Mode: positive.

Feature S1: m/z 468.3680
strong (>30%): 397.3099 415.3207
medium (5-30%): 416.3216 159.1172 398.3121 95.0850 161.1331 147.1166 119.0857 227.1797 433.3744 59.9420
Level 3: C27H46O5 | [M+NH4]+ | trihydroxycholestanoic acid or isomer | CC(CCCC(C)C1CCC2C3C(O)CC4CC(O)CCC4(C)C3CC(O)C12C)C(=O)O. (Lipids and lipid-like molecules > Steroids and steroid derivatives). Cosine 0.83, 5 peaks. It comes off at 5.8 min.
Assigned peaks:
- 159.1172 = C12H15+
- 161.1331 = C12H17+
- 227.1797 = C17H23+
- 397.3099 = C27H41O2+ loss of H9NO3
- 415.3207 = C27H43O3+ loss of 2 H2O + NH3

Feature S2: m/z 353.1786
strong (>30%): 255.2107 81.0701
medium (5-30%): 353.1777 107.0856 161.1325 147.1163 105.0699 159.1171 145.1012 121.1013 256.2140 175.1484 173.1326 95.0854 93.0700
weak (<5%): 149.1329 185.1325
The ion is C19H29O4S+. Likely class: Steroids and steroid derivatives. Estimated probability 0.99. It comes off at 3.6 min.
Assigned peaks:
- 81.0701 = C6H9+
- 93.0700 = C7H9+
- 95.0854 = C7H11+
- 105.0699 = C8H9+
- 107.0856 = C8H11+
- 121.1013 = C9H13+
- 145.1012 = C11H13+
- 147.1163 = C11H15+
- 149.1329 = C11H17+
- 159.1171 = C12H15+ loss of C7H14O4S
- 161.1325 = C12H17+ loss of C7H12O4S
- 173.1326 = C13H17+ loss of C6H12O4S
- 175.1484 = C13H19+ loss of C6H10O4S
- 185.1325 = C14H17+ loss of C5H12O4S
- 255.2107 = C19H27+ loss of H2O4S
- 353.1777 = C19H29O4S+ precursor
Ranked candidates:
- 4-androsten-3beta,17beta-diol 17-sulfate, CC12CCC(O)C=C1CCC1C2CCC2(C)C(OS(=O)(=O)O)CCC12 as [M+H-H2O]+, p=18%
- CC12C=CCC1C1CC=C3CC(OS(=O)(=O)O)CCC3(C)C1CC2 as [M+H]+, p=13%
- epiandrosterone sulfate, CC12CCC3C(CCC4CC(OS(=O)(=O)O)CCC43C)C1CCC2=O as [M+H-H2O]+, p=9%
- CC12CCC3C(CC=C4CC(S(=O)(=O)O)CCC43C)C1CCC2=O as [M+H]+, p=4%
- something else, p=56%

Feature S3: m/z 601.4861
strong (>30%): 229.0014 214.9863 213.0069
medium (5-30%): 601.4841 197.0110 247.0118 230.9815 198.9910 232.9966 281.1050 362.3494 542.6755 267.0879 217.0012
Unknown. It comes off at 10.4 min.

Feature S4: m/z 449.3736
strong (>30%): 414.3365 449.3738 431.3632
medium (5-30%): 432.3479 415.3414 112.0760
Ion C27H49N2O3+, likely [M+H]+ of C27H48N2O3; structure open. Likely class: Steroids and steroid derivatives. Estimated probability 0.95. It comes off at 4.1 min.
Assigned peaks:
- 112.0760 = C6H10NO+
- 414.3365 = C27H44NO2+ loss of H2O + NH3
- 431.3632 = C27H47N2O2+ loss of H2O
- 432.3479 = C27H46NO3+ loss of NH3
- 449.3738 = C27H49N2O3+ precursor
Ranked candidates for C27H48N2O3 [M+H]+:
- CC(CCC(=O)NCCCN)C1CCC2C3CC(O)C4CC(O)CCC4(C)C3CCC12C (in silico), p=11%
- CC(CCC(=O)NCCCN)C1CCC2C3CCC4CC(O)CCC4(C)C3CC(O)C12C (in silico), p=9%
- something else, p=80%

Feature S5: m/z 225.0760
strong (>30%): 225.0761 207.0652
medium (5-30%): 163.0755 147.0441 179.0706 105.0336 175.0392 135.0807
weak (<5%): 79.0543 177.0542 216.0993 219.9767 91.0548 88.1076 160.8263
Ion C11H13O5+, likely [M+H]+ of C11H12O5; structure open. Estimated probability 0.95. It comes off at 3.4 min.
Assigned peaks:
- 79.0543 = C6H7+ loss of C5H6O5
- 91.0548 = C7H7+ loss of C4H6O5
- 105.0336 = C7H5O+ loss of C4H8O4
- 135.0807 = C9H11O+ loss of C2H2O4
- 147.0441 = C9H7O2+ loss of C2H6O3
- 163.0755 = C10H11O2+ loss of CH2O3
- 175.0392 = C10H7O3+ loss of CH6O2
- 177.0542 = C10H9O3+ loss of CH4O2
- 179.0706 = C10H11O3+ loss of CH2O2
- 207.0652 = C11H11O4+ loss of H2O
- 225.0761 = C11H13O5+ precursor
Ranked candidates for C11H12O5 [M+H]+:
- Multiforisin A, CC=Cc1oc(=O)c(CO)c(OC)c1C=O, p=27%
- Erinaceolactone F, COc1cc2c(c(O)c1CCO)COC2=O, p=13%
- something else, p=60%

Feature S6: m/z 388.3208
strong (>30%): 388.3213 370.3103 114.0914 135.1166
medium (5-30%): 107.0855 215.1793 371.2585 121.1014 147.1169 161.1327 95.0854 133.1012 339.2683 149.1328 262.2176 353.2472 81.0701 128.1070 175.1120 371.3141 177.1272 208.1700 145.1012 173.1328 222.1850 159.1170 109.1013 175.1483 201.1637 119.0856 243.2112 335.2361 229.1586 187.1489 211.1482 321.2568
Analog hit: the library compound | COC(=O)CCC(C)C1CCC2C3C(O)CC4CC(O)CCC4(C)C3CCC12C | [M+H-H2O]+ | delta -0.9840 | +HN -O. That gives C25H42NO2+. Treat the relationship as a lead only. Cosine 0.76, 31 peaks. It comes off at 4.9 min.
Assigned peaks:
- 95.0854 = C7H11+
- 107.0855 = C8H11+
- 109.1013 = C8H13+
- 114.0914 = C6H12NO+
- 119.0856 = C9H11+
- 121.1014 = C9H13+
- 133.1012 = C10H13+
- 135.1166 = C10H15+
- 145.1012 = C11H13+
- 147.1169 = C11H15+
- 149.1328 = C11H17+
- 159.1170 = C12H15+
- 161.1327 = C12H17+
- 173.1328 = C13H17+
- 175.1120 = C12H15O+
- 175.1483 = C13H19+
- 177.1272 = C12H17O+
- 187.1489 = C14H19+
- 201.1637 = C15H21+ loss of C10H21NO2
- 208.1700 = C13H22NO+ loss of C12H20O
- 211.1482 = C16H19+ loss of C9H23NO2
- 215.1793 = C16H23+ loss of C9H19NO2
- 229.1586 = C16H21O+ loss of C9H21NO
- 243.2112 = C18H27+ loss of C7H15NO2
- 321.2568 = C24H33+ loss of CH9NO2
- 339.2683 = C24H35O+ loss of CH7NO
- 370.3103 = C25H40NO+ loss of H2O
- 388.3213 = C25H42NO2+ precursor

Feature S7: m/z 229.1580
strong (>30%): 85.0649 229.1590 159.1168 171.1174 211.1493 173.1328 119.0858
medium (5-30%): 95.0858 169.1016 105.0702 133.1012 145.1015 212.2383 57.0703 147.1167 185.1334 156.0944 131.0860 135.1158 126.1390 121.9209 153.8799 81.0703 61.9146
Ion formula probably C16H21O+. Estimated probability 0.79. It comes off at 5.1 min.
Assigned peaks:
- 57.0703 = C4H9+ loss of C12H12O
- 81.0703 = C6H9+ loss of C10H12O
- 85.0649 = C5H9O+ loss of C11H12
- 95.0858 = C7H11+ loss of C9H10O
- 105.0702 = C8H9+ loss of C8H12O
- 119.0858 = C9H11+ loss of C7H10O
- 131.0860 = C10H11+ loss of C6H10O
- 133.1012 = C10H13+ loss of C6H8O
- 145.1015 = C11H13+ loss of C5H8O
- 147.1167 = C11H15+ loss of C5H6O
- 159.1168 = C12H15+ loss of C4H6O
- 169.1016 = C13H13+ loss of C3H8O
- 171.1174 = C13H15+ loss of C3H6O
- 173.1328 = C13H17+ loss of C3H4O
- 185.1334 = C14H17+ loss of C2H4O
- 229.1590 = C16H21O+ precursor

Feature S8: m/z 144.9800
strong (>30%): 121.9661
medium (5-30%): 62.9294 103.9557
Unassigned. It comes off at 11.2 min.

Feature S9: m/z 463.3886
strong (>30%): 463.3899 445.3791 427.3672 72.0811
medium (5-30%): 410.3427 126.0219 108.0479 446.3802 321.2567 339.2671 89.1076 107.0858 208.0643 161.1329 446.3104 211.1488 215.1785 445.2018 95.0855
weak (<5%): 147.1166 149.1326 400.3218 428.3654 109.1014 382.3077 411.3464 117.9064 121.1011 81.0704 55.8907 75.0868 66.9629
Ion C28H51N2O3+, likely [M+H]+ of C28H50N2O3; structure open. Likely class: Steroids and steroid derivatives. Estimated probability 0.95. It comes off at 4.6 min.
Assigned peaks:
- 72.0811 = C4H10N+
- 81.0704 = C6H9+
- 89.1076 = C4H13N2+
- 95.0855 = C7H11+
- 107.0858 = C8H11+
- 109.1014 = C8H13+
- 121.1011 = C9H13+
- 147.1166 = C11H15+
- 149.1326 = C11H17+
- 161.1329 = C12H17+
- 211.1488 = C16H19+
- 215.1785 = C16H23+
- 400.3218 = C26H42NO2+ loss of C2H9NO
- 410.3427 = C28H44NO+ loss of 2 H2O + NH3
- 427.3672 = C28H47N2O+ loss of 2 H2O
- 445.3791 = C28H49N2O2+ loss of H2O
- 463.3899 = C28H51N2O3+ precursor

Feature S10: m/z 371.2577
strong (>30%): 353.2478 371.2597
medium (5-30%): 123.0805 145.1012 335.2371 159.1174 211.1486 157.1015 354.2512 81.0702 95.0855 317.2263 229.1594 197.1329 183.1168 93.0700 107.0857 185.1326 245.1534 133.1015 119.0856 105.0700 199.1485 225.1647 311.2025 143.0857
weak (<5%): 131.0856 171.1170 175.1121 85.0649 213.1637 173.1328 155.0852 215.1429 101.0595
Level 3: related to the [M+H-2H2O]+ ion of 6a,12a-Dihydroxylithocholic acid, CC(CCC(=O)O)C1CCC2C3CC(O)C4CC(O)CCC4(C)C3CC(O)C12C, with -H2 (-2.0157 Da). Ion formula C24H35O3+. The formula is firmer than the structure. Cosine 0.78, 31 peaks. It comes off at 3.6 min.
Assigned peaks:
- 93.0700 = C7H9+
- 95.0855 = C7H11+
- 105.0700 = C8H9+
- 107.0857 = C8H11+
- 119.0856 = C9H11+
- 131.0856 = C10H11+
- 133.1015 = C10H13+
- 143.0857 = C11H11+
- 145.1012 = C11H13+
- 155.0852 = C12H11+
- 157.1015 = C12H13+
- 159.1174 = C12H15+
- 171.1170 = C13H15+
- 173.1328 = C13H17+ loss of C11H18O3
- 183.1168 = C14H15+ loss of C10H20O3
- 185.1326 = C14H17+ loss of C10H18O3
- 197.1329 = C15H17+ loss of C9H18O3
- 199.1485 = C15H19+ loss of C9H16O3
- 211.1486 = C16H19+ loss of C8H16O3
- 213.1637 = C16H21+ loss of C8H14O3
- 225.1647 = C17H21+ loss of C7H14O3
- 229.1594 = C16H21O+ loss of C8H14O2
- 245.1534 = C16H21O2+ loss of C8H14O
- 317.2263 = C24H29+ loss of 3 H2O
- 335.2371 = C24H31O+ loss of 2 H2O
- 353.2478 = C24H33O2+ loss of H2O
- 371.2597 = C24H35O3+ precursor

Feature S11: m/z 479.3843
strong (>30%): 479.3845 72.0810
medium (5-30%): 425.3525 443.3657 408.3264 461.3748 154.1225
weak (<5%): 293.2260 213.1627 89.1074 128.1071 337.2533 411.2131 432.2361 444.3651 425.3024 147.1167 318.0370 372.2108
Putrescine-CA, CC(CCC(=O)NCCCCN)C1CCC2C3C(O)CC4CC(O)CCC4(C)C3CC(O)C12C or a close isomer (C28H50N2O4, [M+H]+). Likely class: Steroids and steroid derivatives. Estimated probability 0.91. It comes off at 4.1 min.
Assigned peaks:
- 72.0810 = C4H10N+
- 89.1074 = C4H13N2+
- 128.1071 = C7H14NO+
- 147.1167 = C11H15+
- 154.1225 = C9H16NO+
- 408.3264 = C28H42NO+ loss of H9NO3
- 425.3525 = C28H45N2O+ loss of 3 H2O
- 461.3748 = C28H49N2O3+ loss of H2O
- 479.3845 = C28H51N2O4+ precursor
Ranked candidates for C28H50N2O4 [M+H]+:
- Putrescine-CA, CC(CCC(=O)NCCCCN)C1CCC2C3C(O)CC4CC(O)CCC4(C)C3CC(O)C12C, p=24%
- CC(CCC(=O)NCCCCN)C1C(O)CC2C3C(O)CC4CC(O)CCC4(C)C3CCC21C (in silico), p=6%
- something else, p=70%

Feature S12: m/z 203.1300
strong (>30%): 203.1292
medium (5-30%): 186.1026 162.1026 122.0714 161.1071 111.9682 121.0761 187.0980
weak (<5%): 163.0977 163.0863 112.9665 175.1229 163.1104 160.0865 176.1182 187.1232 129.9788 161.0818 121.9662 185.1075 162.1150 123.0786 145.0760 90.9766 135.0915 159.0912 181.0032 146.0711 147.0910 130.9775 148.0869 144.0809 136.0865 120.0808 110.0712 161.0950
The ion is C11H15N4+. Estimated probability 0.90. It comes off at 11.8 min.
Assigned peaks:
- 110.0712 = C5H8N3+ loss of C6H7N
- 120.0808 = C8H10N+ loss of C3H5N3
- 121.0761 = C7H9N2+ loss of C4H6N2
- 122.0714 = C6H8N3+ loss of C5H7N
- 135.0915 = C8H11N2+ loss of C3H4N2
- 136.0865 = C7H10N3+ loss of C4H5N
- 144.0809 = C10H10N+ loss of CH5N3
- 145.0760 = C9H9N2+ loss of C2H6N2
- 146.0711 = C8H8N3+ loss of C3H7N
- 147.0910 = C9H11N2+ loss of C2H4N2
- 148.0869 = C8H10N3+ loss of C3H5N
- 159.0912 = C10H11N2+ loss of CH4N2
- 160.0865 = C9H10N3+ loss of C2H5N
- 161.0818 = C8H9N4+ loss of C3H6
- 161.1071 = C10H13N2+ loss of CH2N2
- 162.1026 = C9H12N3+ loss of C2H3N
- 162.1150 = C10H14N2+•
- 163.0977 = C8H11N4+ loss of C3H4
- 163.1104 = C9H13N3+•
- 176.1182 = C10H14N3+ loss of HCN
- 186.1026 = C11H12N3+ loss of NH3
- 187.0980 = C10H11N4+ loss of CH4
- 203.1292 = C11H15N4+ precursor

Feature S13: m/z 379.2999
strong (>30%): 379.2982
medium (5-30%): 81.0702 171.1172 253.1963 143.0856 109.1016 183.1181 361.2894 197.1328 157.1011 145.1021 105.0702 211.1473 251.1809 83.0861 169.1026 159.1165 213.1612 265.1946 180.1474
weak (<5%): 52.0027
The ion is C27H39O+. Likely class: Steroids and steroid derivatives. Estimated probability 0.99. It comes off at 4.2 min.
Assigned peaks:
- 81.0702 = C6H9+
- 83.0861 = C6H11+
- 105.0702 = C8H9+
- 109.1016 = C8H13+
- 143.0856 = C11H11+
- 145.1021 = C11H13+
- 157.1011 = C12H13+
- 159.1165 = C12H15+
- 171.1172 = C13H15+
- 197.1328 = C15H17+ loss of C12H22O
- 211.1473 = C16H19+ loss of C11H20O
- 265.1946 = C20H25+ loss of C7H14O
- 361.2894 = C27H37+ loss of H2O
- 379.2982 = C27H39O+ precursor

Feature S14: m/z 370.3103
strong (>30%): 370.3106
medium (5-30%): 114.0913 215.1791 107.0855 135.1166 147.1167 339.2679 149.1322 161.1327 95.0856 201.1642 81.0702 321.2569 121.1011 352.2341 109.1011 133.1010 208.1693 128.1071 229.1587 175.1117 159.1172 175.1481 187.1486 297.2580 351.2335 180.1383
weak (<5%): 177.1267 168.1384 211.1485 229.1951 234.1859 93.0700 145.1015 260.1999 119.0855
Ion C25H40NO+, likely [M+H-2H2O]+ of C25H43NO3; structure open. Likely class: Steroids and steroid derivatives. Estimated probability 0.83. It comes off at 5.4 min.
Assigned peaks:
- 81.0702 = C6H9+
- 93.0700 = C7H9+
- 95.0856 = C7H11+
- 107.0855 = C8H11+
- 109.1011 = C8H13+
- 114.0913 = C6H12NO+
- 119.0855 = C9H11+
- 121.1011 = C9H13+
- 128.1071 = C7H14NO+
- 133.1010 = C10H13+
- 135.1166 = C10H15+
- 145.1015 = C11H13+
- 147.1167 = C11H15+
- 149.1322 = C11H17+
- 159.1172 = C12H15+
- 161.1327 = C12H17+
- 168.1384 = C10H18NO+
- 175.1117 = C12H15O+ loss of C13H25N
- 175.1481 = C13H19+ loss of C12H21NO
- 177.1267 = C12H17O+ loss of C13H23N
- 180.1383 = C11H18NO+ loss of C14H22
- 187.1486 = C14H19+ loss of C11H21NO
- 201.1642 = C15H21+ loss of C10H19NO
- 208.1693 = C13H22NO+ loss of C12H18
- 211.1485 = C16H19+ loss of C9H21NO
- 215.1791 = C16H23+ loss of C9H17NO
- 229.1587 = C16H21O+ loss of C9H19N
- 229.1951 = C17H25+ loss of C8H15NO
- 234.1859 = C15H24NO+ loss of C10H16
- 297.2580 = C22H33+ loss of C3H7NO
- 321.2569 = C24H33+ loss of CH7NO
- 339.2679 = C24H35O+ loss of CH5N
- 370.3106 = C25H40NO+ precursor
Ranked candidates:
- CNC(=O)CCC(C)C1CCC2C3CCC4CC(O)CCC4(C)C3CC(O)C12C as [M+H-2H2O]+ (in silico), p=16%
- CNC(=O)CCC(C)C1CCC2C3CC=C4CC(O)CCC4(C)C3CCC12C as [M+H-H2O]+, p=6%
- CNC(=O)CCC(C)C1CCC2C3C(O)CC4CCCCC4(C)C3CC(O)C12C as [M+H-2H2O]+, p=4%
- something else, p=74%

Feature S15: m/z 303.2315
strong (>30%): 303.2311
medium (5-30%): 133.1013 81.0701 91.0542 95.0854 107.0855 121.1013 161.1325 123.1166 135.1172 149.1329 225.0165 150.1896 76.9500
The ion is C20H31O2+. Estimated probability 1.00. It comes off at 7.4 min.
Assigned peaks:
- 81.0701 = C6H9+
- 91.0542 = C7H7+
- 95.0854 = C7H11+
- 107.0855 = C8H11+ loss of C12H20O2
- 121.1013 = C9H13+ loss of C11H18O2
- 123.1166 = C9H15+ loss of C11H16O2
- 133.1013 = C10H13+ loss of C10H18O2
- 135.1172 = C10H15+ loss of C10H16O2
- 149.1329 = C11H17+ loss of C9H14O2
- 161.1325 = C12H17+ loss of C8H14O2
- 303.2311 = C20H31O2+ precursor

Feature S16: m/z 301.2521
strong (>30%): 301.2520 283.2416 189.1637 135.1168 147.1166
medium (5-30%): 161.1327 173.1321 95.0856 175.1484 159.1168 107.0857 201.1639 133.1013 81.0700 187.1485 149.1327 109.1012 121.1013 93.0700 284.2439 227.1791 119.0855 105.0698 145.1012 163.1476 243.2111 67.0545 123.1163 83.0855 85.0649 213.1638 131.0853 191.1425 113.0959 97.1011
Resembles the [M+H-H2O]+ spectrum of Androsterone (CC12CCC3C(CCC4CC(O)CCC43C)C1CCC2=O, m/z 273.2213); the precursor differs by +C2H4. That gives C21H33O+. The formula is firmer than the structure. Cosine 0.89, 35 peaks. It comes off at 6.2 min.
Assigned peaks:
- 67.0545 = C5H7+
- 81.0700 = C6H9+
- 83.0855 = C6H11+
- 93.0700 = C7H9+
- 95.0856 = C7H11+
- 97.1011 = C7H13+
- 105.0698 = C8H9+ loss of C13H24O
- 107.0857 = C8H11+ loss of C13H22O
- 109.1012 = C8H13+ loss of C13H20O
- 119.0855 = C9H11+ loss of C12H22O
- 121.1013 = C9H13+ loss of C12H20O
- 123.1163 = C9H15+ loss of C12H18O
- 131.0853 = C10H11+ loss of C11H22O
- 133.1013 = C10H13+ loss of C11H20O
- 135.1168 = C10H15+ loss of C11H18O
- 145.1012 = C11H13+ loss of C10H20O
- 147.1166 = C11H15+ loss of C10H18O
- 149.1327 = C11H17+ loss of C10H16O
- 159.1168 = C12H15+ loss of C9H18O
- 161.1327 = C12H17+ loss of C9H16O
- 163.1476 = C12H19+ loss of C9H14O
- 173.1321 = C13H17+ loss of C8H16O
- 175.1484 = C13H19+ loss of C8H14O
- 187.1485 = C14H19+ loss of C7H14O
- 189.1637 = C14H21+ loss of C7H12O
- 191.1425 = C13H19O+ loss of C8H14
- 201.1639 = C15H21+ loss of C6H12O
- 213.1638 = C16H21+ loss of C5H12O
- 227.1791 = C17H23+ loss of C4H10O
- 243.2111 = C18H27+ loss of C3H6O
- 283.2416 = C21H31+ loss of H2O
- 301.2520 = C21H33O+ precursor

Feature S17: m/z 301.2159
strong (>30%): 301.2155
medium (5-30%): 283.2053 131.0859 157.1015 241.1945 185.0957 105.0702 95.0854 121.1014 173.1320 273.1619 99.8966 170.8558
The ion is C20H29O2+. Estimated probability 1.00. It comes off at 4.4 min.
Assigned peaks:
- 95.0854 = C7H11+
- 105.0702 = C8H9+ loss of C12H20O2
- 121.1014 = C9H13+ loss of C11H16O2
- 131.0859 = C10H11+ loss of C10H18O2
- 157.1015 = C12H13+ loss of C8H16O2
- 173.1320 = C13H17+ loss of C7H12O2
- 185.0957 = C13H13O+ loss of C7H16O
- 241.1945 = C18H25+ loss of C2H4O2
- 283.2053 = C20H27O+ loss of H2O
- 301.2155 = C20H29O2+ precursor

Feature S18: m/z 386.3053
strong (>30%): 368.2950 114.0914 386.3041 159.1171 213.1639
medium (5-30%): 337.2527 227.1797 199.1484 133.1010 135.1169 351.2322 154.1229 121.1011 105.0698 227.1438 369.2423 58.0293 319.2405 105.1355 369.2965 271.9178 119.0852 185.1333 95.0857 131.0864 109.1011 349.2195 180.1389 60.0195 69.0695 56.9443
Ion C25H40NO2+, likely [M+H-2H2O]+ of C25H43NO4; structure open. Likely class: Steroids and steroid derivatives. Estimated probability 0.75. It comes off at 4.6 min.
Assigned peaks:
- 58.0293 = C2H4NO+
- 69.0695 = C5H9+
- 95.0857 = C7H11+
- 105.0698 = C8H9+
- 109.1011 = C8H13+
- 114.0914 = C6H12NO+
- 119.0852 = C9H11+
- 121.1011 = C9H13+
- 131.0864 = C10H11+
- 133.1010 = C10H13+
- 135.1169 = C10H15+
- 154.1229 = C9H16NO+
- 159.1171 = C12H15+
- 180.1389 = C11H18NO+
- 185.1333 = C14H17+
- 199.1484 = C15H19+ loss of C10H21NO2
- 213.1639 = C16H21+ loss of C9H19NO2
- 227.1438 = C16H19O+ loss of C9H21NO
- 227.1797 = C17H23+ loss of C8H17NO2
- 337.2527 = C24H33O+ loss of CH7NO
- 368.2950 = C25H38NO+ loss of H2O
- 386.3041 = C25H40NO2+ precursor
Ranked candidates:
- CNC(=O)CCC(C)C1CCC2C3C(O)CC4CC(O)CCC4(C)C3CC(O)C12C as [M+H-2H2O]+, p=20%
- CNC(=O)CCC(C)C1CCC2C3C(O)CC4CC(=O)CCC4(C)C3CCC12C as [M+H-H2O]+, p=5%
- something else, p=75%

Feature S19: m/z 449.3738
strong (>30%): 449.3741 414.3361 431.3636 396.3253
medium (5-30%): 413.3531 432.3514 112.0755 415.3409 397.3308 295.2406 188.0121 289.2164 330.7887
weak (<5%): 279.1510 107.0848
Ion C27H49N2O3+, likely [M+H]+ of C27H48N2O3; structure open. Likely class: Steroids and steroid derivatives. Estimated probability 0.90. It comes off at 4.6 min.
Assigned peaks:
- 107.0848 = C8H11+
- 112.0755 = C6H10NO+
- 289.2164 = C19H29O2+ loss of C8H20N2O
- 396.3253 = C27H42NO+ loss of 2 H2O + NH3
- 413.3531 = C27H45N2O+ loss of 2 H2O
- 414.3361 = C27H44NO2+ loss of H2O + NH3
- 431.3636 = C27H47N2O2+ loss of H2O
- 449.3741 = C27H49N2O3+ precursor
Ranked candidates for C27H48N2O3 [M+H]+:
- CC(CCC(=O)NCCCN)C1CCC2C3CCC4CC(O)CCC4(C)C3CC(O)C12C (in silico), p=10%
- CC(CCC(=O)NCCCN)C1CCC2C3C(O)CC4CCCCC4(C)C3CC(O)C12C (in silico), p=9%
- something else, p=81%

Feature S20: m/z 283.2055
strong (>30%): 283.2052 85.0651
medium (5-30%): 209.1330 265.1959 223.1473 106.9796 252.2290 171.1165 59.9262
The ion is C20H27O+. Estimated probability 1.00. It comes off at 3.3 min.
Assigned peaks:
- 85.0651 = C5H9O+ loss of C15H18
- 171.1165 = C13H15+ loss of C7H12O
- 209.1330 = C16H17+ loss of C4H10O
- 223.1473 = C17H19+ loss of C3H8O
- 265.1959 = C20H25+ loss of H2O
- 283.2052 = C20H27O+ precursor

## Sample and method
Sample origin: Rattus
MS platform: Q Exactive
Preparation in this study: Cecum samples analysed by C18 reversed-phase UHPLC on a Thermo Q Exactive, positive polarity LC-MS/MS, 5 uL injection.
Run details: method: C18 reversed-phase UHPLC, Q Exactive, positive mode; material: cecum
Project: SEED - Rat Cecum
Tags: SEED, CMI, rat, cecum
Accession: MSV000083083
